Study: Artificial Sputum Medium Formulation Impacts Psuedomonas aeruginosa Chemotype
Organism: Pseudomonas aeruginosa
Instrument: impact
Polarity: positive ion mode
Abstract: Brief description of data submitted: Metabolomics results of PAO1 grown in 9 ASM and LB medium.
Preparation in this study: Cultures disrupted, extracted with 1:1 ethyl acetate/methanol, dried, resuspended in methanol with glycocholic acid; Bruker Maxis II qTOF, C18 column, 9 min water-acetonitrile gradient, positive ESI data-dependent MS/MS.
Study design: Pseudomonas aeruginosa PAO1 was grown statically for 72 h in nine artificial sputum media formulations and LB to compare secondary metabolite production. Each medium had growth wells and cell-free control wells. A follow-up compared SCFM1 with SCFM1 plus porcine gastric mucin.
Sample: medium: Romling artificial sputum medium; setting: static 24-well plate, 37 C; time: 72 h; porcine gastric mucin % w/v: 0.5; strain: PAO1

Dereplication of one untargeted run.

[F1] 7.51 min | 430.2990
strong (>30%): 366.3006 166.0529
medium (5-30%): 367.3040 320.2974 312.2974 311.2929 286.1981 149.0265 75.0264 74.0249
Likely formula C23H43NO4S ([M+H]+, ion C23H44NO4S+). Likely class: Carboxylic acids and derivatives.
Peak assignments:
  75.0264 = C3H7S+
  149.0265 = C5H9O3S+
  166.0529 = C5H12NO3S+
  311.2929 = C20H39O2+
  366.3006 = C22H40NO3+ (loss of CH4OS)

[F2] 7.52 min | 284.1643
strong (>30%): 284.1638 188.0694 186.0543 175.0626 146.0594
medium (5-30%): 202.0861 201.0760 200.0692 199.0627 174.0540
Level 4: C18H21NO2 | [M+H]+.
Peak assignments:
  146.0594 = C9H8NO+
  174.0540 = C10H8NO2+
  175.0626 = C10H9NO2+•
  186.0543 = C11H8NO2+ (loss of C7H14)
  188.0694 = C11H10NO2+ (loss of C7H12)
  199.0627 = C12H9NO2+•
  200.0692 = C12H10NO2+ (loss of C6H12)
  202.0861 = C12H12NO2+ (loss of C6H10)
  284.1638 = C18H22NO2+ precursor

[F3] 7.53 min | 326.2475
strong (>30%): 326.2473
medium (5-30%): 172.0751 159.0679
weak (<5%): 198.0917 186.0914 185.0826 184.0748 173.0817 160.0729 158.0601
Likely formula C22H31NO ([M+H]+, ion C22H32NO+). Likely class: Quinolines and derivatives.
Peak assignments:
  159.0679 = C10H9NO+•
  172.0751 = C11H10NO+
  186.0914 = C12H12NO+
  198.0917 = C13H12NO+
  326.2473 = C22H32NO+ precursor
Structure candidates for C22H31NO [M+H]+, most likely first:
  30% 2-[(E)-tridec-4-enyl]-1H-quinolin-4-one, CCCCCCCCC=CCCCc1cc(=O)c2ccccc2[nH]1
  70% none of these

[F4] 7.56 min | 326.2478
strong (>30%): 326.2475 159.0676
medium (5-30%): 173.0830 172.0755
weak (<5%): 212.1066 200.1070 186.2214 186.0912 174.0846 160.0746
Likely formula C22H31NO ([M+H]+, ion C22H32NO+). Likely class: Quinolines and derivatives.
Peak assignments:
  159.0676 = C10H9NO+•
  160.0746 = C10H10NO+
  172.0755 = C11H10NO+
  173.0830 = C11H11NO+•
  186.0912 = C12H12NO+
  200.1070 = C13H14NO+
  212.1066 = C14H14NO+
  326.2475 = C22H32NO+ precursor
Structure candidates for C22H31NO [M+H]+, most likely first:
  30% 2-[(E)-tridec-4-enyl]-1H-quinolin-4-one, CCCCCCCCC=CCCCc1cc(=O)c2ccccc2[nH]1
  70% none of these

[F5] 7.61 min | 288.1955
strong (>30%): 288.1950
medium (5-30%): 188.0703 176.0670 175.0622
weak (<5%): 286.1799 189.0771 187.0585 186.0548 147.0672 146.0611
Ion formula C18H26NO2+; adduct and structure open. Likely class: Quinolines and derivatives.
Peak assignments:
  175.0622 = C10H9NO2+•
  188.0703 = C11H10NO2+
  189.0771 = C11H11NO2+•
  288.1950 = C18H26NO2+ precursor

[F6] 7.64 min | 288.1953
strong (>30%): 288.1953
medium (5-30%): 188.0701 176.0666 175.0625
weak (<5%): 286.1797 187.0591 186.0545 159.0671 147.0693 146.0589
Ion formula C18H26NO2+; adduct and structure open. Likely class: Quinolines and derivatives.
Peak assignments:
  146.0589 = C9H8NO+
  175.0625 = C10H9NO2+•
  188.0701 = C11H10NO2+
  288.1953 = C18H26NO2+ precursor

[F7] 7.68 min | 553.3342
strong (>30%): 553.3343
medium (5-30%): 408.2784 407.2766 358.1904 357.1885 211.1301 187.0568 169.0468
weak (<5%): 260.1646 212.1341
Likely formula C28H50O9 ([M+Na]+, ion C28H50NaO9+). Likely class: Fatty Acyls.
Peak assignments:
  169.0468 = C6H10NaO4+
  187.0568 = C6H12NaO5+
  211.1301 = C10H20NaO3+
  407.2766 = C22H40NaO5+
  553.3343 = C28H50NaO9+ precursor
Structure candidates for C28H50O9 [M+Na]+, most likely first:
  12% CCCCCCC=CCC(CC(=O)OC(CCCCCCC)CC(=O)O)OC1OC(C)C(O)C(O)C1O
  11% CCCCCCCC=CC(CC(=O)O)OC(=O)CC(CCCCCCC)OC1OC(C)C(O)C(O)C1O (in silico)
  77% none of these

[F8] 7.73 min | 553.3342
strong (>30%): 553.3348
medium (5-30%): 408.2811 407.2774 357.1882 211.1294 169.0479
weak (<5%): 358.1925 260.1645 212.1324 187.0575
Likely formula C28H50O9 ([M+Na]+, ion C28H50NaO9+). Likely class: Fatty Acyls.
Peak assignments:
  169.0479 = C6H10NaO4+
  187.0575 = C6H12NaO5+
  211.1294 = C10H20NaO3+
  553.3348 = C28H50NaO9+ precursor
Structure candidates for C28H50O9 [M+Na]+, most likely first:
  12% CCCCCCC=CCC(CC(=O)OC(CCCCCCC)CC(=O)O)OC1OC(C)C(O)C(O)C1O
  11% CCCCCCCC=CC(CC(=O)O)OC(=O)CC(CCCCCCC)OC1OC(C)C(O)C(O)C1O (in silico)
  77% none of these

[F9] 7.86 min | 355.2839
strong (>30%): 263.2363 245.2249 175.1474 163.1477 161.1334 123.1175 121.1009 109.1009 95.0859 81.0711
Lipid MG 18:2 (C21H38O4, [M+H]+), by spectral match. (monoacylglycerol).
Peak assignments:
  95.0859 = C7H11+
  109.1009 = C8H13+
  121.1009 = C9H13+
  123.1175 = C9H15+
  163.1477 = C12H19+
  175.1474 = C13H19+
  245.2249 = C18H29+
  263.2363 = C18H31O+ (loss of C3H8O3)

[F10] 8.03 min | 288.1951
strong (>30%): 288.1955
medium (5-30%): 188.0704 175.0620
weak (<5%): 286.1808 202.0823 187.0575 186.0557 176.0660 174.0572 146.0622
Ion formula C18H26NO2+; adduct and structure open. Likely class: Quinolines and derivatives.
Peak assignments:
  175.0620 = C10H9NO2+•
  188.0704 = C11H10NO2+
  288.1955 = C18H26NO2+ precursor

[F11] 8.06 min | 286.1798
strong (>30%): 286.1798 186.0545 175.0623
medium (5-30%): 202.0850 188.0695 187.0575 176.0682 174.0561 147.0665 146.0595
Likely formula C18H23NO2 ([M+H]+, ion C18H24NO2+). Likely class: Quinolines and derivatives.
Peak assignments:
  146.0595 = C9H8NO+
  175.0623 = C10H9NO2+•
  186.0545 = C11H8NO2+
  188.0695 = C11H10NO2+ (loss of C7H14)
  202.0850 = C12H12NO2+ (loss of C6H12)
  286.1798 = C18H24NO2+ precursor
Structure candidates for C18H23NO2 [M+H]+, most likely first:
  30% 1-hydroxy-2-(non-1-en-1-yl)quinolin-4-one, CCCCCCCC=Cc1cc(=O)c2ccccc2n1O
  12% CCCCCCCC=Cc1[nH]c2ccccc2c(=O)c1O (in silico)
  58% none of these

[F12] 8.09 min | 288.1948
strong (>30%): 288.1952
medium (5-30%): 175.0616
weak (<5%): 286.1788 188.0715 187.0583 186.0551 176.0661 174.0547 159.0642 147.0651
Ion formula C18H26NO2+; adduct and structure open. Likely class: Quinolines and derivatives.
Peak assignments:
  174.0547 = C10H8NO2+
  175.0616 = C10H9NO2+•
  188.0715 = C11H10NO2+
  288.1952 = C18H26NO2+ precursor

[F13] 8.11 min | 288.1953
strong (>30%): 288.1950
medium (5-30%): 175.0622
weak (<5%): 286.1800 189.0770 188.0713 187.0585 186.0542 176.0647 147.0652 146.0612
Ion formula C18H26NO2+; adduct and structure open. Likely class: Quinolines and derivatives.
Peak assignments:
  175.0622 = C10H9NO2+•
  188.0713 = C11H10NO2+
  288.1950 = C18H26NO2+ precursor

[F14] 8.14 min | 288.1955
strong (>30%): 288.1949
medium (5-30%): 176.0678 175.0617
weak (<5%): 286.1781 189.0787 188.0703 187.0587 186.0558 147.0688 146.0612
Ion formula C18H26NO2+; adduct and structure open. Likely class: Quinolines and derivatives.
Peak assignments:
  175.0617 = C10H9NO2+•
  188.0703 = C11H10NO2+
  189.0787 = C11H11NO2+•
  288.1949 = C18H26NO2+ precursor

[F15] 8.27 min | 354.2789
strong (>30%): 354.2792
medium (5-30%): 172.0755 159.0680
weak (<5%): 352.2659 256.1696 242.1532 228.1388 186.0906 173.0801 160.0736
Likely formula C24H35NO ([M+H]+, ion C24H36NO+). Likely class: Quinolines and derivatives.
Peak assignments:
  159.0680 = C10H9NO+•
  172.0755 = C11H10NO+
  186.0906 = C12H12NO+
  228.1388 = C15H18NO+
  242.1532 = C16H20NO+
  256.1696 = C17H22NO+ (loss of C7H14)
  354.2792 = C24H36NO+ precursor
Structure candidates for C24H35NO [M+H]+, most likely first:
  12% CCCCCCCCC=CCCCCCc1cc(=O)c2ccccc2[nH]1 (in silico)
  88% none of these

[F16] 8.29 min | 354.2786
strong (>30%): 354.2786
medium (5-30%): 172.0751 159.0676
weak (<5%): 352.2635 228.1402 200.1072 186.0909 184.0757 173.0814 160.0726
Likely formula C24H35NO ([M+H]+, ion C24H36NO+). Likely class: Quinolines and derivatives.
Peak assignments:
  159.0676 = C10H9NO+•
  172.0751 = C11H10NO+
  184.0757 = C12H10NO+
  186.0909 = C12H12NO+
  200.1072 = C13H14NO+
  354.2786 = C24H36NO+ precursor
Structure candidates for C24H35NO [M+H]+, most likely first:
  12% CCCCCCCCC=CCCCCCc1cc(=O)c2ccccc2[nH]1 (in silico)
  88% none of these

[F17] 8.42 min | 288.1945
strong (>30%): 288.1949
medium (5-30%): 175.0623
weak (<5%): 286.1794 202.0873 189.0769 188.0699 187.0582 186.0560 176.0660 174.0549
Ion formula C18H26NO2+; adduct and structure open. Likely class: Quinolines and derivatives.
Peak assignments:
  174.0549 = C10H8NO2+
  175.0623 = C10H9NO2+•
  188.0699 = C11H10NO2+
  288.1949 = C18H26NO2+ precursor

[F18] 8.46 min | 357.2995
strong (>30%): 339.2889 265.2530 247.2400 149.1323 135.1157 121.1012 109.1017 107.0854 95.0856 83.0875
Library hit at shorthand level: MG 18:1 | C21H40O4 | [M+H]+. Belongs to monoacylglycerol.
Peak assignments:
  95.0856 = C7H11+
  107.0854 = C8H11+
  109.1017 = C8H13+
  121.1012 = C9H13+
  135.1157 = C10H15+
  149.1323 = C11H17+
  265.2530 = C18H33O+ (loss of C3H8O3)
  339.2889 = C21H39O3+ (loss of H2O)

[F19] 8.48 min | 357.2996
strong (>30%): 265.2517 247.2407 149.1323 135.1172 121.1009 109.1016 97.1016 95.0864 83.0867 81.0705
C21H40O4, seen as [M+H]+: MG 18:1. The chain is known only by its carbons and double bonds. Belongs to monoacylglycerol.
Peak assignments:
  81.0705 = C6H9+
  95.0864 = C7H11+
  97.1016 = C7H13+
  109.1016 = C8H13+
  121.1009 = C9H13+
  135.1172 = C10H15+
  149.1323 = C11H17+
  247.2407 = C18H31+
  265.2517 = C18H33O+ (loss of C3H8O3)

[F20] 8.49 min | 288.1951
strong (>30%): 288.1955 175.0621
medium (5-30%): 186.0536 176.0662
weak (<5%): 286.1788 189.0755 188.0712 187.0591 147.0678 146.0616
Ion formula C18H26NO2+; adduct and structure open. Likely class: Quinolines and derivatives.
Peak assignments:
  175.0621 = C10H9NO2+•
  188.0712 = C11H10NO2+
  288.1955 = C18H26NO2+ precursor

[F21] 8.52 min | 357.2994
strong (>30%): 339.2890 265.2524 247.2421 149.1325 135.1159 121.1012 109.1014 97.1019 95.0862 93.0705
C21H40O4, seen as [M+H]+: MG 18:1. (monoacylglycerol).
Peak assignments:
  93.0705 = C7H9+
  95.0862 = C7H11+
  97.1019 = C7H13+
  109.1014 = C8H13+
  121.1012 = C9H13+
  135.1159 = C10H15+
  149.1325 = C11H17+
  247.2421 = C18H31+
  265.2524 = C18H33O+ (loss of C3H8O3)
  339.2890 = C21H39O3+ (loss of H2O)

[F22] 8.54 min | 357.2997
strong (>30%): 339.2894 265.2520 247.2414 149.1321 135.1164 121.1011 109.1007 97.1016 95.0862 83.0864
[M+H]+ of MG 18:1, C21H40O4; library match, given at the level the spectrum supports. The chain is known only by its carbons and double bonds. Belongs to monoacylglycerol.
Peak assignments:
  83.0864 = C6H11+
  95.0862 = C7H11+
  97.1016 = C7H13+
  109.1007 = C8H13+
  121.1011 = C9H13+
  135.1164 = C10H15+
  149.1321 = C11H17+
  247.2414 = C18H31+
  265.2520 = C18H33O+ (loss of C3H8O3)
  339.2894 = C21H39O3+ (loss of H2O)

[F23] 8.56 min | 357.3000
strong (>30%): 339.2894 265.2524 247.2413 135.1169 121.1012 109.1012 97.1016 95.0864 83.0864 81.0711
[M+H]+ of MG 18:1, C21H40O4; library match, given at the level the spectrum supports. Compound class: monoacylglycerol.
Peak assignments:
  83.0864 = C6H11+
  97.1016 = C7H13+
  109.1012 = C8H13+
  121.1012 = C9H13+
  135.1169 = C10H15+
  247.2413 = C18H31+
  265.2524 = C18H33O+ (loss of C3H8O3)
  339.2894 = C21H39O3+ (loss of H2O)

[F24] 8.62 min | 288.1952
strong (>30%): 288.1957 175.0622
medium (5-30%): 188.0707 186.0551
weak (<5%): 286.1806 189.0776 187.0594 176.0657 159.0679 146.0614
Ion formula C18H26NO2+; adduct and structure open. Likely class: Quinolines and derivatives.
Peak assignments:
  159.0679 = C10H9NO+•
  175.0622 = C10H9NO2+•
  188.0707 = C11H10NO2+
  288.1957 = C18H26NO2+ precursor

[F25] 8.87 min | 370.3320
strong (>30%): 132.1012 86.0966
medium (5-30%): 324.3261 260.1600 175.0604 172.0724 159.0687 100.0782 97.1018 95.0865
Ion formula C22H44NO3+; adduct and structure open.
Peak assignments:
  86.0966 = C5H12N+
  97.1018 = C7H13+
  132.1012 = C6H14NO2+
  324.3261 = C21H42NO+ (loss of CH2O2)

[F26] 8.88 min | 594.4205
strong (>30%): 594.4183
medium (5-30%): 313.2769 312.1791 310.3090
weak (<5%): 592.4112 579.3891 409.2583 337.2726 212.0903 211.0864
Unassigned.

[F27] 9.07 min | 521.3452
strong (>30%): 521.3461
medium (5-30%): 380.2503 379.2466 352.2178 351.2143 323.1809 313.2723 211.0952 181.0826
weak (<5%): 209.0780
Unassigned.

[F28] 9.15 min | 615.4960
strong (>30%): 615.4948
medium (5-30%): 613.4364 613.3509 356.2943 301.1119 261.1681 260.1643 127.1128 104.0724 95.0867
No confident match or formula.

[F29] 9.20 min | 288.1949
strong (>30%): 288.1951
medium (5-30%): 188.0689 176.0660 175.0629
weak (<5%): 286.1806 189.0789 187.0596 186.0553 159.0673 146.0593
Ion formula C18H26NO2+; adduct and structure open. Likely class: Quinolines and derivatives.
Peak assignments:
  146.0593 = C9H8NO+
  159.0673 = C10H9NO+•
  175.0629 = C10H9NO2+•
  189.0789 = C11H11NO2+•
  288.1951 = C18H26NO2+ precursor

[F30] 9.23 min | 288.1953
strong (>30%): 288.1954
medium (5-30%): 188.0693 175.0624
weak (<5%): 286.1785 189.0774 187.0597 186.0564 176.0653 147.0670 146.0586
Ion formula C18H26NO2+; adduct and structure open. Likely class: Quinolines and derivatives.
Peak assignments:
  175.0624 = C10H9NO2+•
  188.0693 = C11H10NO2+
  189.0774 = C11H11NO2+•
  288.1954 = C18H26NO2+ precursor

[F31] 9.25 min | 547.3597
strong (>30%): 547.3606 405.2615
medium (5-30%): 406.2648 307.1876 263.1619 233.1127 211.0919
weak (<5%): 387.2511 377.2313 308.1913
Not annotated.

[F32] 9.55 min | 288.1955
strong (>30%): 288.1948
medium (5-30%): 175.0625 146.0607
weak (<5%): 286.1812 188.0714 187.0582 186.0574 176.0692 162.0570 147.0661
Ion formula C18H26NO2+; adduct and structure open. Likely class: Quinolines and derivatives.
Peak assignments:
  146.0607 = C9H8NO+
  175.0625 = C10H9NO2+•
  176.0692 = C10H10NO2+
  188.0714 = C11H10NO2+
  288.1948 = C18H26NO2+ precursor

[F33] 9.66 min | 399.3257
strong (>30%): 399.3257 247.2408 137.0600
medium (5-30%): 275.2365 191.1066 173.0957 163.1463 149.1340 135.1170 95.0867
Ion formula C27H43O2+; adduct and structure open. Likely class: Steroids and steroid derivatives.
Peak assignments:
  135.1170 = C10H15+
  137.0600 = C8H9O2+
  173.0957 = C12H13O+
  191.1066 = C12H15O2+
  247.2408 = C18H31+
  275.2365 = C19H31O+
  399.3257 = C27H43O2+ precursor
Structure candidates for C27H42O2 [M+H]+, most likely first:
  9% CC(C)CCCC(C)C1CCC2C3CCC4=CC(=O)C(O)=CC4(C)C3CCC12C
  5% Cholest-4-ene-3,6-dione, (8x,9x,14x)-, CC(C)CCCC(C)C1CCC2C3CC(=O)C4=CC(=O)CCC4(C)C3CCC12C
  4% CC(CCCC(C)(C)O)C1CCC2C3CC=C4CC(=O)C=CC4(C)C3CCC12C
  4% CC(C)CCCC(C)C1CCC2C3CCC45OC4C(=O)C=CC5(C)C3CCC12C
  3% CC(C)CCCC(C)C1CCC2C3CCC4=CC(=O)CC(=O)C4(C)C3CCC12C (in silico)
  75% none of these

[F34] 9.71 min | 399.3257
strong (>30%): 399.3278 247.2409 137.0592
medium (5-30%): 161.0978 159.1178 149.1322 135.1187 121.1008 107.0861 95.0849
Ion formula C27H43O2+; adduct and structure open. Likely class: Steroids and steroid derivatives.
Peak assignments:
  95.0849 = C7H11+
  107.0861 = C8H11+
  121.1008 = C9H13+
  137.0592 = C8H9O2+
  149.1322 = C11H17+
  247.2409 = C18H31+
  399.3278 = C27H43O2+ precursor
Structure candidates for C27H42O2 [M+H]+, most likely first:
  9% CC(C)CCCC(C)C1CCC2C3CCC4=CC(=O)C(O)=CC4(C)C3CCC12C
  5% Cholest-4-ene-3,6-dione, (8x,9x,14x)-, CC(C)CCCC(C)C1CCC2C3CC(=O)C4=CC(=O)CCC4(C)C3CCC12C
  4% CC(CCCC(C)(C)O)C1CCC2C3CC=C4CC(=O)C=CC4(C)C3CCC12C
  4% CC(C)CCCC(C)C1CCC2C3CCC45OC4C(=O)C=CC5(C)C3CCC12C
  3% CC(C)CCCC(C)C1CCC2C3CCC4=CC(=O)CC(=O)C4(C)C3CCC12C (in silico)
  75% none of these

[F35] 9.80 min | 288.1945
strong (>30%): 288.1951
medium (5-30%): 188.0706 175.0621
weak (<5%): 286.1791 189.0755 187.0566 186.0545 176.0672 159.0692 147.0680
Ion formula C18H26NO2+; adduct and structure open. Likely class: Quinolines and derivatives.
Peak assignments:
  175.0621 = C10H9NO2+•
  188.0706 = C11H10NO2+
  288.1951 = C18H26NO2+ precursor

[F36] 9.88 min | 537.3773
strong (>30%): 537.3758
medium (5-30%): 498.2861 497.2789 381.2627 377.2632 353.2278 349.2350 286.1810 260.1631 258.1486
No confident match or formula.

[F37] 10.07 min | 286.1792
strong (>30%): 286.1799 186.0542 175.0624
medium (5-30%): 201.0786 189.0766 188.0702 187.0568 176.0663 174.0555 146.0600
Likely formula C18H23NO2 ([M+H]+, ion C18H24NO2+). Likely class: Quinolines and derivatives.
Peak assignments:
  146.0600 = C9H8NO+
  174.0555 = C10H8NO2+
  175.0624 = C10H9NO2+•
  186.0542 = C11H8NO2+
  188.0702 = C11H10NO2+ (loss of C7H14)
  286.1799 = C18H24NO2+ precursor
Structure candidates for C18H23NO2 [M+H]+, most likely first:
  30% 1-hydroxy-2-(non-1-en-1-yl)quinolin-4-one, CCCCCCCC=Cc1cc(=O)c2ccccc2n1O
  12% CCCCCCCC=Cc1[nH]c2ccccc2c(=O)c1O (in silico)
  58% none of these

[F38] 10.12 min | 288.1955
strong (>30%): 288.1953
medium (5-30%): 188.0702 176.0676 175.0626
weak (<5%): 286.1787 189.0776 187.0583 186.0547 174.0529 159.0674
Ion formula C18H26NO2+; adduct and structure open. Likely class: Quinolines and derivatives.
Peak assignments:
  159.0674 = C10H9NO+•
  175.0626 = C10H9NO2+•
  188.0702 = C11H10NO2+
  189.0776 = C11H11NO2+•
  288.1953 = C18H26NO2+ precursor
